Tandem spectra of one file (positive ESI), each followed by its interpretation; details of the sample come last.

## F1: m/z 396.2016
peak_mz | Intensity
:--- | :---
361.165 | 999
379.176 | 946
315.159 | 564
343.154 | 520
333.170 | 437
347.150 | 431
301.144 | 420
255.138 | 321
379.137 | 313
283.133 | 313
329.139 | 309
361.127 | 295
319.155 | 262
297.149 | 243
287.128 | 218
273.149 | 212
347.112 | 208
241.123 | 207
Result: Likely formula C20H26O7 ([M+NH4]+, ion C20H30NO7+). (p = 0.97). Retention 6.7 min.
Fragment ions: 379.176 C20H27O7+ (loss of NH3) | 361.165 C20H25O6+ (loss of H2O + NH3) | 347.150 C19H23O6+ (loss of CH7NO) | 343.154 C20H23O5+ (loss of 2 H2O + NH3) | 333.170 C19H25O5+ (loss of CH5NO2) | 329.139 C19H21O5+ (loss of CH9NO2) | 319.155 C18H23O5+ (loss of C2H7NO2) | 315.159 C19H23O4+ (loss of CH7NO3) | 301.144 C18H21O4+ (loss of C2H9NO3) | 297.149 C19H21O3+ (loss of CH9NO4) | 287.128 C17H19O4+ | 283.133 C18H19O3+ | 273.149 C17H21O3+ | 255.138 C17H19O2+

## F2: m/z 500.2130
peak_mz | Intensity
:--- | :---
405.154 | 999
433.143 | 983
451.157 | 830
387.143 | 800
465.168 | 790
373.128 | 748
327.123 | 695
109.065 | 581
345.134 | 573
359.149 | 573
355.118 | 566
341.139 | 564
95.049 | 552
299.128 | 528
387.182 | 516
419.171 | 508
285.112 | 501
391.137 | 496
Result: Likely formula C23H30O11 ([M+NH4]+, ion C23H34NO11+). (p = 0.96). Retention 6.7 min.
Fragment ions: 419.171 C22H27O8+ (loss of CH7NO3) | 405.154 C21H25O8+ (loss of C2H9NO3) | 387.143 C21H23O7+ | 373.128 C20H21O7+ | 359.149 C20H23O6+ | 355.118 C20H19O6+ | 341.139 C20H21O5+ | 109.065 C7H9O+ | 95.049 C6H7O+

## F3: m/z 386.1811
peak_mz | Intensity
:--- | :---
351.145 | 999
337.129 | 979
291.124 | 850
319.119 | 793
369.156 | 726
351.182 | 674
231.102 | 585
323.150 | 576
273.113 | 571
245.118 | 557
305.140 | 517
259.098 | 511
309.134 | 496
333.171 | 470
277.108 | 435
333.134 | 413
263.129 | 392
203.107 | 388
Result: Likely formula C18H24O8 ([M+NH4]+, ion C18H28NO8+). (p = 0.99). Retention 6.7 min.
Fragment ions: 369.156 C18H25O8+ (loss of NH3) | 351.145 C18H23O7+ (loss of H2O + NH3) | 337.129 C17H21O7+ (loss of CH7NO) | 333.134 C18H21O6+ (loss of 2 H2O + NH3) | 323.150 C17H23O6+ (loss of CH5NO2) | 319.119 C17H19O6+ (loss of CH9NO2) | 309.134 C16H21O6+ (loss of C2H7NO2) | 305.140 C17H21O5+ (loss of CH7NO3) | 291.124 C16H19O5+ (loss of C2H9NO3) | 277.108 C15H17O5+ | 273.113 C16H17O4+ | 263.129 C15H19O4+ | 259.098 C15H15O4+ | 245.118 C15H17O3+ | 203.107 C13H15O2+

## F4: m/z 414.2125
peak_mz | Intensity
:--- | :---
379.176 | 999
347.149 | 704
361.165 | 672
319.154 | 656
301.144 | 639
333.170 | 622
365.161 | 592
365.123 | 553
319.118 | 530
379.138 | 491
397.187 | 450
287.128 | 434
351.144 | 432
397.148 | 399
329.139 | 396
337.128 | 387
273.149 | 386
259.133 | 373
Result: Likely formula C20H28O8 ([M+NH4]+, ion C20H32NO8+). (p = 0.99). Retention 6.7 min.
Fragment ions: 397.187 C20H29O8+ (loss of NH3) | 379.176 C20H27O7+ (loss of H2O + NH3) | 365.161 C19H25O7+ (loss of CH7NO) | 361.165 C20H25O6+ (loss of 2 H2O + NH3) | 351.144 C18H23O7+ (loss of C2H9NO) | 347.149 C19H23O6+ (loss of CH9NO2) | 337.128 C17H21O7+ (loss of C3H11NO) | 333.170 C19H25O5+ (loss of CH7NO3) | 329.139 C19H21O5+ (loss of CH11NO3) | 319.154 C18H23O5+ (loss of C2H9NO3) | 319.118 C17H19O6+ (loss of C3H13NO2) | 301.144 C18H21O4+ | 287.128 C17H19O4+ | 273.149 C17H21O3+

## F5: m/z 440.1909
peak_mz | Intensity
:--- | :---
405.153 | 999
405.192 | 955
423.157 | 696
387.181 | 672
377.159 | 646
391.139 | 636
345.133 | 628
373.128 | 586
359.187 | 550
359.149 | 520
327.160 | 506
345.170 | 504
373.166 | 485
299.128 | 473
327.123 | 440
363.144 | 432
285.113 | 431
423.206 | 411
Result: Ion formula C21H30NO9+; adduct and structure open. (p = 0.99). Retention 6.7 min.
Fragment ions: 405.153 C21H25O8+ (loss of H2O + NH3) | 391.139 C20H23O8+ (loss of CH7NO) | 377.159 C20H25O7+ (loss of CH5NO2) | 373.128 C20H21O7+ (loss of CH9NO2) | 363.144 C19H23O7+ (loss of C2H7NO2) | 359.149 C20H23O6+ (loss of CH7NO3) | 345.170 C20H25O5+ (loss of CH5NO4) | 345.133 C19H21O6+ (loss of C2H9NO3) | 327.160 C20H23O4+ | 327.123 C19H19O5+ | 299.128 C18H19O4+

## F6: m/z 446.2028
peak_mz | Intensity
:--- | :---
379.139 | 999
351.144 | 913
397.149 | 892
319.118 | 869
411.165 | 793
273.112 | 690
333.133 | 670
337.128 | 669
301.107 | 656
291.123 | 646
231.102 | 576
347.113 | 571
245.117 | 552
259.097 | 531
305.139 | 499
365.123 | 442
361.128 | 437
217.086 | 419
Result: Likely formula C20H28O10 ([M+NH4]+, ion C20H32NO10+). (p = 0.96). Retention 6.7 min.
Fragment ions: 411.165 C20H27O9+ (loss of H2O + NH3) | 397.149 C19H25O9+ (loss of CH7NO) | 379.139 C19H23O8+ (loss of CH9NO2) | 365.123 C18H21O8+ (loss of C2H11NO2) | 361.128 C19H21O7+ (loss of CH11NO3) | 351.144 C18H23O7+ (loss of C2H9NO3) | 347.113 C18H19O7+ (loss of C2H13NO3) | 337.128 C17H21O7+ | 333.133 C18H21O6+ | 319.118 C17H19O6+ | 305.139 C17H21O5+ | 301.107 C17H17O5+ | 245.117 C15H17O3+ | 231.102 C14H15O3+ | 217.086 C13H13O3+

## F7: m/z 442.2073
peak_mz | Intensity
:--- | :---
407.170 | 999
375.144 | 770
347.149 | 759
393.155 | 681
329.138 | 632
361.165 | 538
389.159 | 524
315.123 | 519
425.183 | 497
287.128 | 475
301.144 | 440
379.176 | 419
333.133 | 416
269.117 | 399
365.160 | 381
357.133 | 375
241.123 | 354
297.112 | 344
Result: Likely formula C21H28O9 ([M+NH4]+, ion C21H32NO9+). (p = 0.97). Retention 6.7 min.
Fragment ions: 407.170 C21H27O8+ (loss of H2O + NH3) | 393.155 C20H25O8+ (loss of CH7NO) | 389.159 C21H25O7+ (loss of 2 H2O + NH3) | 379.176 C20H27O7+ (loss of CH5NO2) | 375.144 C20H23O7+ (loss of CH9NO2) | 365.160 C19H25O7+ (loss of C2H7NO2) | 361.165 C20H25O6+ (loss of CH7NO3) | 357.133 C20H21O6+ (loss of CH11NO3) | 347.149 C19H23O6+ (loss of C2H9NO3) | 333.133 C18H21O6+ | 329.138 C19H21O5+ | 315.123 C18H19O5+ | 301.144 C18H21O4+ | 297.112 C18H17O4+ | 241.123 C16H17O2+

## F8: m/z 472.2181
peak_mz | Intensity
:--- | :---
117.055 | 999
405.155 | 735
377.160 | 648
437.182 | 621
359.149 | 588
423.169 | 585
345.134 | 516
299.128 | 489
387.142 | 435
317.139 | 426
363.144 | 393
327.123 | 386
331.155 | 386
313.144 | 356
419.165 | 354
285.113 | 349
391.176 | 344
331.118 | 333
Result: Ion formula C22H34NO10+; adduct and structure open. (p = 0.99). Retention 6.7 min.
Fragment ions: 437.182 C22H29O9+ (loss of H2O + NH3) | 405.155 C21H25O8+ (loss of CH9NO2) | 391.176 C21H27O7+ (loss of CH7NO3) | 377.160 C20H25O7+ (loss of C2H9NO3) | 363.144 C19H23O7+ | 359.149 C20H23O6+ | 345.134 C19H21O6+ | 331.155 C19H23O5+ | 327.123 C19H19O5+ | 313.144 C19H21O4+ | 117.055 C5H9O3+

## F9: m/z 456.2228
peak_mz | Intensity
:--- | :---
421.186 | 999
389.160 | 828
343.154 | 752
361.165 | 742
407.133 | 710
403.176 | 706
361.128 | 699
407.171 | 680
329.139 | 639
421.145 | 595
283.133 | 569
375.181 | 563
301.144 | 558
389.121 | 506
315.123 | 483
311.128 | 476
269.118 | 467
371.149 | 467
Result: Likely formula C22H30O9 ([M+NH4]+, ion C22H34NO9+). (p = 0.99). Retention 6.7 min.
Fragment ions: 421.186 C22H29O8+ (loss of H2O + NH3) | 407.171 C21H27O8+ (loss of CH7NO) | 403.176 C22H27O7+ (loss of 2 H2O + NH3) | 389.160 C21H25O7+ (loss of CH9NO2) | 375.181 C21H27O6+ (loss of CH7NO3) | 371.149 C21H23O6+ (loss of CH11NO3) | 361.165 C20H25O6+ (loss of C2H9NO3) | 361.128 C19H21O7+ (loss of C3H13NO2) | 343.154 C20H23O5+ | 329.139 C19H21O5+ | 311.128 C19H19O4+

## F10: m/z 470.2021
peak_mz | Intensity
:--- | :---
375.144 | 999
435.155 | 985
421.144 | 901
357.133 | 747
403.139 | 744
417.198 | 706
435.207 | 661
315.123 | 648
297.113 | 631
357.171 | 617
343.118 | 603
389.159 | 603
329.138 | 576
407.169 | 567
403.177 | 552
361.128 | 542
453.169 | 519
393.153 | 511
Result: Likely formula C22H28O10 ([M+NH4]+, ion C22H32NO10+). (p = 0.96). Retention 6.7 min.
Fragment ions: 403.139 C21H23O8+ (loss of CH9NO2) | 389.159 C21H25O7+ (loss of CH7NO3) | 375.144 C20H23O7+ (loss of C2H9NO3) | 361.128 C19H21O7+ | 357.171 C21H25O5+ | 357.133 C20H21O6+ | 343.118 C19H19O6+ | 329.138 C19H21O5+

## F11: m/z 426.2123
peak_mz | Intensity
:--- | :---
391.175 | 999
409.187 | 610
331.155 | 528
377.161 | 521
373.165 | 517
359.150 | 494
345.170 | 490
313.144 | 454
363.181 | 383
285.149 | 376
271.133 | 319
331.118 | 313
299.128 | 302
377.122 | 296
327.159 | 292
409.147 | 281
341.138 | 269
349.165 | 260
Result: Likely formula C21H28O8 ([M+NH4]+, ion C21H32NO8+). (p = 0.98). Retention 6.7 min.
Fragment ions: 409.187 C21H29O8+ (loss of NH3) | 391.175 C21H27O7+ (loss of H2O + NH3) | 377.161 C20H25O7+ (loss of CH7NO) | 373.165 C21H25O6+ (loss of 2 H2O + NH3) | 363.181 C20H27O6+ (loss of CH5NO2) | 359.150 C20H23O6+ (loss of CH9NO2) | 349.165 C19H25O6+ (loss of C2H7NO2) | 345.170 C20H25O5+ (loss of CH7NO3) | 341.138 C20H21O5+ (loss of CH11NO3) | 331.155 C19H23O5+ (loss of C2H9NO3) | 331.118 C18H19O6+ (loss of C3H13NO2) | 327.159 C20H23O4+ (loss of CH9NO4) | 313.144 C19H21O4+ | 299.128 C18H19O4+ | 285.149 C18H21O3+

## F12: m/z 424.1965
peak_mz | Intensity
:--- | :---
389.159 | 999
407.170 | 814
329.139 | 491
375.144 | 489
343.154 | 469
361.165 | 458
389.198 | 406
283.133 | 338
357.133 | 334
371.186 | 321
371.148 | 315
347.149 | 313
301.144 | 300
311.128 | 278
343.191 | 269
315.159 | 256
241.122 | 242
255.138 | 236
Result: Likely formula C21H26O8 ([M+NH4]+, ion C21H30NO8+). (p = 0.95). Retention 6.8 min.
Fragment ions: 407.170 C21H27O8+ (loss of NH3) | 389.159 C21H25O7+ (loss of H2O + NH3) | 375.144 C20H23O7+ (loss of CH7NO) | 371.148 C21H23O6+ (loss of 2 H2O + NH3) | 361.165 C20H25O6+ (loss of CH5NO2) | 357.133 C20H21O6+ (loss of CH9NO2) | 347.149 C19H23O6+ (loss of C2H7NO2) | 343.154 C20H23O5+ (loss of CH7NO3) | 329.139 C19H21O5+ (loss of C2H9NO3) | 315.159 C19H23O4+ | 311.128 C19H19O4+ | 301.144 C18H21O4+ | 283.133 C18H19O3+ | 255.138 C17H19O2+ | 241.122 C16H17O2+

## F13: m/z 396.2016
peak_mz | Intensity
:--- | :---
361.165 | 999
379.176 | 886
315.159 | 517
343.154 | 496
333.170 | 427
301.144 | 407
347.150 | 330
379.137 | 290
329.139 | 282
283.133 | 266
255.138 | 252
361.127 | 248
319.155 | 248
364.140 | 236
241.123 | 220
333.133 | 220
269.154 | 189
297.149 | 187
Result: Likely formula C20H26O7 ([M+NH4]+, ion C20H30NO7+). (p = 0.97). Retention 6.8 min.
Fragment ions: 379.176 C20H27O7+ (loss of NH3) | 361.165 C20H25O6+ (loss of H2O + NH3) | 347.150 C19H23O6+ (loss of CH7NO) | 343.154 C20H23O5+ (loss of 2 H2O + NH3) | 333.170 C19H25O5+ (loss of CH5NO2) | 333.133 C18H21O6+ (loss of C2H9NO) | 329.139 C19H21O5+ (loss of CH9NO2) | 319.155 C18H23O5+ (loss of C2H7NO2) | 315.159 C19H23O4+ (loss of CH7NO3) | 301.144 C18H21O4+ (loss of C2H9NO3) | 297.149 C19H21O3+ (loss of CH9NO4) | 283.133 C18H19O3+ | 269.154 C18H21O2+ | 255.138 C17H19O2+

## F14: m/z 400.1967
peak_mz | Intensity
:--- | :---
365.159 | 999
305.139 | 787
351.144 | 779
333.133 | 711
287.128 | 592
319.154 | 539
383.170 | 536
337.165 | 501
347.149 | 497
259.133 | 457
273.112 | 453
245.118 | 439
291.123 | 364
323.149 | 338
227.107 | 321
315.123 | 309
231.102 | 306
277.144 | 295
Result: Likely formula C19H26O8 ([M+NH4]+, ion C19H30NO8+). (p = 0.99). Retention 6.8 min.
Fragment ions: 383.170 C19H27O8+ (loss of NH3) | 365.159 C19H25O7+ (loss of H2O + NH3) | 351.144 C18H23O7+ (loss of CH7NO) | 347.149 C19H23O6+ (loss of 2 H2O + NH3) | 337.165 C18H25O6+ (loss of CH5NO2) | 333.133 C18H21O6+ (loss of CH9NO2) | 323.149 C17H23O6+ (loss of C2H7NO2) | 319.154 C18H23O5+ (loss of CH7NO3) | 315.123 C18H19O5+ (loss of CH11NO3) | 305.139 C17H21O5+ (loss of C2H9NO3) | 291.123 C16H19O5+ | 287.128 C17H19O4+ | 277.144 C16H21O4+ | 273.112 C16H17O4+ | 259.133 C16H19O3+

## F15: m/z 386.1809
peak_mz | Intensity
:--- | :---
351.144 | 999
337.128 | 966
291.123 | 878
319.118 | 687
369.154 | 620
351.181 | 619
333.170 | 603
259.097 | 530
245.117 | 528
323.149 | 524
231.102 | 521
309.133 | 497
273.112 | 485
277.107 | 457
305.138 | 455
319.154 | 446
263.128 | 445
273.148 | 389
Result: Likely formula C18H24O8 ([M+NH4]+, ion C18H28NO8+). (p = 0.99). Retention 6.8 min.
Fragment ions: 369.154 C18H25O8+ (loss of NH3) | 351.144 C18H23O7+ (loss of H2O + NH3) | 337.128 C17H21O7+ (loss of CH7NO) | 323.149 C17H23O6+ (loss of CH5NO2) | 319.118 C17H19O6+ (loss of CH9NO2) | 309.133 C16H21O6+ (loss of C2H7NO2) | 305.138 C17H21O5+ (loss of CH7NO3) | 291.123 C16H19O5+ (loss of C2H9NO3) | 277.107 C15H17O5+ | 273.148 C17H21O3+ | 273.112 C16H17O4+ | 263.128 C15H19O4+ | 259.097 C15H15O4+ | 245.117 C15H17O3+

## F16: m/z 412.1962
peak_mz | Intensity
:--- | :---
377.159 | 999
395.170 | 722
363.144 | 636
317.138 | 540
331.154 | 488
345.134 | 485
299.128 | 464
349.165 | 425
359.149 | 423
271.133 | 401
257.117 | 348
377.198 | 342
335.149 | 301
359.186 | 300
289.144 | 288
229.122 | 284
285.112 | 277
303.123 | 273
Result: Likely formula C20H26O8 ([M+NH4]+, ion C20H30NO8+). (p = 0.99). Retention 6.8 min.
Fragment ions: 395.170 C20H27O8+ (loss of NH3) | 377.159 C20H25O7+ (loss of H2O + NH3) | 363.144 C19H23O7+ (loss of CH7NO) | 359.149 C20H23O6+ (loss of 2 H2O + NH3) | 349.165 C19H25O6+ (loss of CH5NO2) | 345.134 C19H21O6+ (loss of CH9NO2) | 335.149 C18H23O6+ (loss of C2H7NO2) | 331.154 C19H23O5+ (loss of CH7NO3) | 317.138 C18H21O5+ (loss of C2H9NO3) | 303.123 C17H19O5+ | 299.128 C18H19O4+ | 289.144 C17H21O4+ | 285.112 C17H17O4+ | 271.133 C17H19O3+ | 229.122 C15H17O2+

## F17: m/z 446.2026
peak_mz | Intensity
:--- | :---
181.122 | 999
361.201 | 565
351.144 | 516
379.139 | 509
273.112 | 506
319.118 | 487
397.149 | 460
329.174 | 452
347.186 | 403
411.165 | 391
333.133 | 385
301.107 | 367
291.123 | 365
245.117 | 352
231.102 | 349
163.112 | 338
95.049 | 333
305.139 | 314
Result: Likely formula C20H28O10 ([M+NH4]+, ion C20H32NO10+). (p = 0.94). Retention 6.8 min.
Fragment ions: 411.165 C20H27O9+ (loss of H2O + NH3) | 397.149 C19H25O9+ (loss of CH7NO) | 379.139 C19H23O8+ (loss of CH9NO2) | 351.144 C18H23O7+ (loss of C2H9NO3) | 333.133 C18H21O6+ | 319.118 C17H19O6+ | 305.139 C17H21O5+ | 301.107 C17H17O5+ | 245.117 C15H17O3+ | 231.102 C14H15O3+ | 181.122 C11H17O2+ | 163.112 C11H15O+ | 95.049 C6H7O+

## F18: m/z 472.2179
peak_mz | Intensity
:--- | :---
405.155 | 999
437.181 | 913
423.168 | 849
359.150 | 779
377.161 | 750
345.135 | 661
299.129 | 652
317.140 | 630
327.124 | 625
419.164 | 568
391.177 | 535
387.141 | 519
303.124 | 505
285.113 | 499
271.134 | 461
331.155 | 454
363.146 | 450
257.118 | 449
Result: Ion formula C22H34NO10+; adduct and structure open. (p = 0.99). Retention 6.8 min.
Fragment ions: 437.181 C22H29O9+ (loss of H2O + NH3) | 405.155 C21H25O8+ (loss of CH9NO2) | 377.161 C20H25O7+ (loss of C2H9NO3) | 359.150 C20H23O6+ | 345.135 C19H21O6+ | 331.155 C19H23O5+ | 327.124 C19H19O5+ | 257.118 C16H17O3+

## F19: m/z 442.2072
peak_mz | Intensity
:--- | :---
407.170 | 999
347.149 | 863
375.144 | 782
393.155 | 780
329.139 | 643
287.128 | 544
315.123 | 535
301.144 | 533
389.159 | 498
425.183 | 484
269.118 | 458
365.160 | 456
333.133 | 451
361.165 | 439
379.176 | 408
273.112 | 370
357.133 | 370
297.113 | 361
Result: Likely formula C21H28O9 ([M+NH4]+, ion C21H32NO9+). (p = 0.99). Retention 6.8 min.
Fragment ions: 407.170 C21H27O8+ (loss of H2O + NH3) | 393.155 C20H25O8+ (loss of CH7NO) | 389.159 C21H25O7+ (loss of 2 H2O + NH3) | 379.176 C20H27O7+ (loss of CH5NO2) | 375.144 C20H23O7+ (loss of CH9NO2) | 365.160 C19H25O7+ (loss of C2H7NO2) | 361.165 C20H25O6+ (loss of CH7NO3) | 357.133 C20H21O6+ (loss of CH11NO3) | 347.149 C19H23O6+ (loss of C2H9NO3) | 333.133 C18H21O6+ | 329.139 C19H21O5+ | 315.123 C18H19O5+ | 301.144 C18H21O4+ | 297.113 C18H17O4+

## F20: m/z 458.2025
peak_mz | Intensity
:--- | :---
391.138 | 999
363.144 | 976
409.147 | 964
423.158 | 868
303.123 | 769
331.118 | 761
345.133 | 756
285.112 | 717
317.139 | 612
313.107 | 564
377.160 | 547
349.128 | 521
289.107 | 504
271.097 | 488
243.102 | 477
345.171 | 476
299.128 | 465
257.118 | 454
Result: Ion formula C21H32NO10+; adduct and structure open. (p = 1.00). Retention 6.8 min.
Fragment ions: 391.138 C20H23O8+ (loss of CH9NO2) | 377.160 C20H25O7+ (loss of CH7NO3) | 363.144 C19H23O7+ (loss of C2H9NO3) | 349.128 C18H21O7+ | 345.171 C20H25O5+ | 345.133 C19H21O6+ | 331.118 C18H19O6+ | 317.139 C18H21O5+ | 313.107 C18H17O5+ | 299.128 C18H19O4+ | 243.102 C15H15O3+

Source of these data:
Source given for the study: environmental samples
Mass spectrometer: Q Exactive
Study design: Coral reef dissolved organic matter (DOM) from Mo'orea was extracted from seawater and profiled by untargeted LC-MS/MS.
Setting: coral reef, Mo'orea
Material: seawater DOM (PPL extract)
Method: Q Exactive LC-MS/MS, PPL extract
Study: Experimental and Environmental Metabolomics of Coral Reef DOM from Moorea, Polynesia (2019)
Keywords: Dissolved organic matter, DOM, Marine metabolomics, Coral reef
